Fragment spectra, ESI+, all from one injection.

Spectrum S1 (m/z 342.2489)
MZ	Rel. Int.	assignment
325.222	0.234	C15H33O7+ loss of NH3
209.138	0.032
205.144	0.070
191.128	0.086
161.117	0.083	C8H17O3+
147.102	0.413	C7H15O3+
133.086	0.223	C6H13O3+
103.075	0.548	C5H11O2+
101.060	0.087	C5H9O2+
89.060	1.000	C4H9O2+
87.044	0.068	C4H7O2+
59.050	0.700	C3H7O+
Assignment: C15H36NO7+; most likely C15H32O7 as [M+NH4]+. No structure assigned. (p = 0.99). Retention time: 2.1 min.
Candidates for C15H32O7 [M+NH4]+, with the chance of each: CCOCCOCCOCCOCCOCCOCCOC 0.11 | COCCOCCCOCCOCCOCCOCCOC (in silico) 0.08 | OCCCOCCCOCCCOCCOCCOCCO (in silico) 0.03 | other 0.78

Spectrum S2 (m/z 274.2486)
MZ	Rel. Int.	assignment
230.195	0.061
229.191	1.000	C12H25N2O2+ loss of C2H7N
211.181	0.074	C12H23N2O+ loss of C2H9NO
173.165	0.674	C9H21N2O+
156.138	0.380	C9H18NO+
100.112	0.537	C6H14N+
Assignment: C14H32N3O2+; most likely C14H28N2O2 as [M+NH4]+. No structure assigned. (p = 0.93). Retention time: 2.0 min.
Candidates for C14H28N2O2 [M+NH4]+, with the chance of each: N-[6-(propanoylamino)hexyl]pentanamide, CCCCC(=O)NCCCCCCNC(=O)CC 0.30 | CCC(=O)NCCCCCCNC(=O)CC(C)C (in silico) 0.03 | other 0.67

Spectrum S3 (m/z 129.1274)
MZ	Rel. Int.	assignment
129.127	0.037	precursor
111.968	0.031
111.117	0.213	C8H15+ loss of H2O
106.963	0.032
97.008	0.045
88.953	0.136
86.026	0.034
86.006	0.102
85.101	0.042	C6H13+ loss of C2H4O
85.065	0.072	C5H9O+ loss of C3H8
85.040	0.031
83.086	0.068	C6H11+ loss of C2H6O
73.065	0.186	C4H9O+ loss of C4H8
71.086	0.136	C5H11+ loss of C3H6O
69.070	1.000	C5H9+ loss of C3H8O
59.050	0.066	C3H7O+ loss of C5H10
57.070	0.190	C4H9+ loss of C4H8O
56.965	0.032
55.055	0.198	C4H7+ loss of C4H10O
Assignment: C8H17O+; most likely C8H16O as [M+H]+. No structure assigned. (p = 0.95). Retention time: 2.3 min.

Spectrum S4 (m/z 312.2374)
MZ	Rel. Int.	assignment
295.211	0.040	C14H31O6+ loss of NH3
240.153	0.053
239.149	1.000	C10H23O6+ loss of C4H11N
177.112	0.071
151.097	0.042	C6H15O4+
133.086	0.562	C6H13O3+
131.107	0.061	C7H15O2+
117.091	0.078	C6H13O2+
103.075	0.057	C5H11O2+
89.060	0.843	C4H9O2+
87.081	0.057	C5H11O+
73.065	0.151	C4H9O+
59.050	0.113	C3H7O+
Assignment: C14H34NO6+; most likely C14H30O6 as [M+NH4]+. No structure assigned. (p = 0.98). Retention time: 2.4 min.

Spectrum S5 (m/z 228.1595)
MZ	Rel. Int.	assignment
228.160	0.183	precursor
212.165	0.092
211.133	0.169	C12H19O3+ loss of NH3
210.149	0.086
193.122	0.215	C12H17O2+ loss of H2O + NH3
175.112	0.291	C12H15O+ loss of 2 H2O + NH3
166.131	0.033
165.128	0.481	C11H17O+ loss of CH5NO2
157.101	0.170	C12H13+ loss of H9NO3
148.120	0.049
147.117	1.000	C11H15+ loss of CH7NO3
133.101	0.064	C10H13+ loss of C2H9NO3
123.117	0.171	C9H15+
121.101	0.137	C9H13+
119.086	0.135	C9H11+
113.060	0.107	C6H9O2+
109.065	0.047	C7H9O+
107.086	0.077	C8H11+
105.070	0.133	C8H9+
97.065	0.072	C6H9O+
95.086	0.045	C7H11+
95.049	0.034	C6H7O+
93.070	0.054	C7H9+
91.054	0.099	C7H7+
83.049	0.034	C5H7O+
81.070	0.200	C6H9+
69.070	0.054	C5H9+
67.055	0.064	C5H7+
Assignment: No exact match. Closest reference: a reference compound, NC(CCCCCC(=O)O)CCCCC(=O)O ([M+H]+ 246.1700), shifted by -18.0106 (-H2O). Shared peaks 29, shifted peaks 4. Ion formula C12H22NO3+. Suggests water lost: an anhydro form, or an in-source dehydration ion of the same compound. The scaffold is a hypothesis. Retention time: 2.4 min.

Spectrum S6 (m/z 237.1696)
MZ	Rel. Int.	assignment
237.168	0.101	precursor
233.070	0.100
218.154	0.181
215.059	0.191
213.923	0.039
206.079	0.034
190.159	0.031
177.091	0.138
133.086	0.195	C6H13O3+
131.107	0.154	C7H15O2+
89.060	1.000	C4H9O2+
87.080	0.195	C5H11O+
87.044	0.084	C4H7O2+
69.070	0.076	C5H9+
59.050	0.136	C3H7O+
57.070	0.071	C4H9+
56.965	0.076
Assignment: C11H25O5+; most likely C11H24O5 as [M+H]+. No structure assigned. Likely class: Organooxygen compounds. (p = 0.92). Retention time: 2.1 min.
Candidates for C11H24O5 [M+H]+, with the chance of each: 2-[2-[2-(2-propoxyethoxy)ethoxy]ethoxy]ethanol, CCCOCCOCCOCCOCCO 0.18 | 2-[2-[2-(2-propan-2-yloxyethoxy)ethoxy]ethoxy]ethanol, CC(C)OCCOCCOCCOCCO 0.11 | 2-[2-[2-(butoxymethoxy)ethoxy]ethoxy]ethanol, CCCCOCOCCOCCOCCO 0.05 | 2-[2-[2-(4-methoxybutoxy)ethoxy]ethoxy]ethanol, COCCCCOCCOCCOCCO 0.03 | other 0.63

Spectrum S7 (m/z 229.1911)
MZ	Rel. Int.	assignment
229.191	0.355	precursor
211.181	0.057	C12H23N2O+ loss of H2O
174.168	0.043
173.165	1.000	C9H21N2O+ loss of C3H4O
156.138	0.503	C9H18NO+ loss of C3H7NO
117.139	0.049	C6H17N2+
100.112	0.850	C6H14N+
86.060	0.069	C4H8NO+
Assignment: The ion is C12H25N2O2+. Likely class: Carboxylic acids and derivatives. (p = 1.00). Retention time: 2.0 min.

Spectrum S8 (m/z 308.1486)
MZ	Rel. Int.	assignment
308.149	1.000	precursor
262.144	0.287	C15H20NO3+ loss of CH2O2
211.097	0.139	C11H15O4+ loss of C5H7NO
193.086	0.077	C11H13O3+
165.091	0.103	C10H13O2+
131.974	0.056
116.071	0.946	C5H10NO2+
113.964	0.096
70.065	0.381	C4H8N+
Assignment: C16H22NO5+; most likely C16H21NO5 as [M+H]+. No structure assigned. Likely class: Carboxylic acids and derivatives. (p = 0.97). Retention time: 2.1 min.

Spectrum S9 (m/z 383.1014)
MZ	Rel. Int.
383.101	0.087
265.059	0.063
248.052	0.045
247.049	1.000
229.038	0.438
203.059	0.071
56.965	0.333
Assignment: No confident match or formula. Retention time: 2.0 min.

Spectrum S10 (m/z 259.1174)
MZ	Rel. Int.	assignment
217.075	0.035
198.084	0.063
197.081	1.000	C10H13O4+ loss of C2H6O2
180.073	0.035
179.107	0.188	C11H15O2+ loss of CH4O4
179.070	0.609	C10H11O3+ loss of C2H8O3
169.086	0.442	C9H13O3+ loss of C3H6O3
151.075	0.096	C9H11O2+
137.096	0.237	C9H13O+
137.060	0.035
135.081	0.034
133.065	0.097	C9H9O+
124.120	0.058
123.117	0.292	C9H15+
123.080	0.045	C8H11O+
109.101	0.049	C8H13+
109.065	0.051	C7H9O+
107.085	0.074	C8H11+
105.070	0.037
95.086	0.052	C7H11+
87.008	0.036
81.070	0.118	C6H9+
57.070	0.047	C4H9+
Assignment: The ion is C12H19O6+. This ion alone may not settle the call. (p = 0.94). Retention time: 2.0 min.

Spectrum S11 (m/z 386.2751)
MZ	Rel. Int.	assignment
369.249	0.130	C17H37O8+ loss of NH3
205.144	0.045	C10H21O4+
191.128	0.103	C9H19O4+
177.112	0.044	C8H17O4+
161.117	0.043	C8H17O3+
147.102	0.312	C7H15O3+
133.086	0.447	C6H13O3+
103.075	0.317	C5H11O2+
101.060	0.080	C5H9O2+
89.060	1.000	C4H9O2+
87.044	0.082	C4H7O2+
59.050	0.436	C3H7O+
Assignment: C17H40NO8+; most likely C17H36O8 as [M+NH4]+. No structure assigned. Likely class: Organooxygen compounds. (p = 0.99). Retention time: 2.2 min.

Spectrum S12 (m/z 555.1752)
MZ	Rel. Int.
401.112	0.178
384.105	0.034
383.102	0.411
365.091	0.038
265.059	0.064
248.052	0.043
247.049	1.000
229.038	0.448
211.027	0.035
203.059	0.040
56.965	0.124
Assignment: Unassigned. Retention time: 2.0 min.

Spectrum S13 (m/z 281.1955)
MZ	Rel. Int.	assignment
161.117	0.033	C8H17O3+
147.102	0.159	C7H15O3+
103.075	0.406	C5H11O2+
101.060	0.054
90.055	0.030
89.060	0.483	C4H9O2+
59.050	1.000	C3H7O+
Assignment: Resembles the [M+H]+ spectrum of 2,5,8,11,14-Pentaoxahexadecan-16-ol (COCCOCCOCCOCCOCCO, m/z 253.1646); the precursor differs by +C2H4. (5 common, 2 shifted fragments) Likely C13H28O6, observed as [M+H]+. The scaffold is a hypothesis. Retention time: 2.0 min.

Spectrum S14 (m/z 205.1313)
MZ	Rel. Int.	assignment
205.132	1.000	precursor
189.127	0.186
179.124	0.024
178.120	0.748	C9H17NNaO+ loss of HCN
161.097	0.026
149.096	0.037	C10H13O+ loss of H5N2Na
145.065	0.026
113.964	0.025
100.076	0.071	C5H10NO+
57.070	0.186	C4H9+
56.965	0.024
Assignment: The ion is C10H18N2NaO+. (p = 0.94). Retention time: 2.5 min.

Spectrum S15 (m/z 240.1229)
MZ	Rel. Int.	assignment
240.123	0.190	precursor
223.134	0.082
223.115	0.049
222.149	0.037
222.113	1.000	C12H16NO3+ loss of H2O
205.122	0.050
195.138	0.035
195.123	0.082
194.118	0.218	C11H16NO2+ loss of CH2O2
191.107	0.038
177.128	0.033
163.112	0.059	C11H15O+ loss of CH3NO3
159.117	0.037
154.051	0.042	C7H8NO3+ loss of C5H10O
137.059	0.035
133.101	0.048	C10H13+
133.086	0.071	C6H13O3+
123.081	0.049	C8H11O+
121.101	0.043	C9H13+
107.085	0.037
100.076	0.058	C5H10NO+
89.060	0.148	C4H9O2+
58.066	0.036
57.071	0.037
Assignment: C12H18NO4+; most likely C12H17NO4 as [M+H]+. No structure assigned. (p = 0.83). Retention time: 2.3 min.

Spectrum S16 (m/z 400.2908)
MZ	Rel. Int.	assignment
383.265	0.120	C18H39O8+ loss of NH3
205.144	0.081	C10H21O4+
191.128	0.093	C9H19O4+
161.117	0.107	C8H17O3+
147.102	0.428	C7H15O3+
133.086	0.294	C6H13O3+
117.091	0.046	C6H13O2+
103.075	0.513	C5H11O2+
101.060	0.133	C5H9O2+
89.060	1.000	C4H9O2+
87.044	0.100	C4H7O2+
59.050	0.689	C3H7O+
57.034	0.033
Assignment: C18H42NO8+; most likely C18H38O8 as [M+NH4]+. No structure assigned. Likely class: Organooxygen compounds. (p = 0.99). Retention time: 2.4 min.

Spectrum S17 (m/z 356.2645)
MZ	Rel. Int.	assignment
339.238	0.178	C16H35O7+ loss of NH3
281.195	0.030
223.155	0.034
205.143	0.078
161.117	0.156	C8H17O3+
147.102	0.225	C7H15O3+
133.086	0.040
117.091	0.080	C6H13O2+
103.075	0.640	C5H11O2+
101.060	0.121	C5H9O2+
89.060	0.489	C4H9O2+
87.044	0.073	C4H7O2+
59.050	1.000	C3H7O+
Assignment: C16H38NO7+; most likely C16H34O7 as [M+NH4]+. No structure assigned. Likely class: Organooxygen compounds. (p = 0.99). Retention time: 2.3 min.

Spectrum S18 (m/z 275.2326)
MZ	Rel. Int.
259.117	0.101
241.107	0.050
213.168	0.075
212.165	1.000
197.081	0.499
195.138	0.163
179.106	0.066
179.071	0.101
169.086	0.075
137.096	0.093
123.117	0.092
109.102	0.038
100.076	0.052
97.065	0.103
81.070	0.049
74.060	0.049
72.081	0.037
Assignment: Unassigned. Retention time: 2.1 min.

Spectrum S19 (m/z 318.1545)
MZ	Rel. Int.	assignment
283.118	0.062	C14H19O6+ loss of H2O + NH3
259.117	0.177	C12H19O6+ loss of C2H5NO
242.110	0.048
241.107	1.000	C12H17O5+ loss of C2H7NO2
223.097	0.105	C12H15O4+ loss of C2H9NO3
213.112	0.107	C11H17O4+
205.086	0.034
197.081	0.621	C10H13O4+
195.101	0.097	C11H15O3+
183.065	0.036
179.107	0.522	C11H15O2+
179.070	0.403
177.091	0.127	C11H13O2+
169.086	0.523	C9H13O3+
165.055	0.052	C9H9O3+
153.055	0.033
151.112	0.065	C10H15O+
149.096	0.089	C10H13O+
137.096	0.495	C9H13O+
137.060	0.052	C8H9O2+
135.117	0.042	C10H15+
135.080	0.032
133.065	0.037
109.101	0.047	C8H13+
87.008	0.052	C3H3O3+
Assignment: C14H24NO7+; most likely C14H20O7 as [M+NH4]+. No structure assigned. (p = 1.00). Retention time: 2.3 min.

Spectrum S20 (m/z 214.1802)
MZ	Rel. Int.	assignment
214.181	0.322	precursor
197.081	0.412
196.141	0.344
179.143	0.411	C12H19O+ loss of H2O + NH3
179.107	0.344
169.086	0.301
161.133	0.782	C12H17+ loss of 2 H2O + NH3
151.112	0.489	C10H15O+ loss of C2H9NO
151.075	0.479
149.941	0.552
140.071	0.454
133.101	0.735	C10H13+ loss of C2H11NO2
123.081	0.247
119.086	0.312	C9H11+ loss of C3H13NO2
113.964	0.457
111.080	0.262	C7H11O+
109.065	0.486	C7H9O+
107.086	0.311	C8H11+
98.068	0.483
97.065	0.735	C6H9O+
95.086	1.000	C7H11+
93.070	0.241	C7H9+
85.065	0.234	C5H9O+
81.070	0.700	C6H9+
71.049	0.260	C4H7O+
67.054	0.322	C5H7+
57.070	0.540	C4H9+
56.965	0.270
Assignment: The ion is C12H24NO2+. (p = 0.99). Retention time: 2.0 min.

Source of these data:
Source given for the study: environmental samples
Acquired on: Q Exactive
Preparation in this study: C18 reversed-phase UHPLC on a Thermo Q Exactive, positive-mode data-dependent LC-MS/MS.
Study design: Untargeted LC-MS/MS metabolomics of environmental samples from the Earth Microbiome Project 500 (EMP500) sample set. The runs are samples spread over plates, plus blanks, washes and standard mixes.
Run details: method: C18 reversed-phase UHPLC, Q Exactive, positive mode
Project: EMP 500 Metabolomics
Keywords: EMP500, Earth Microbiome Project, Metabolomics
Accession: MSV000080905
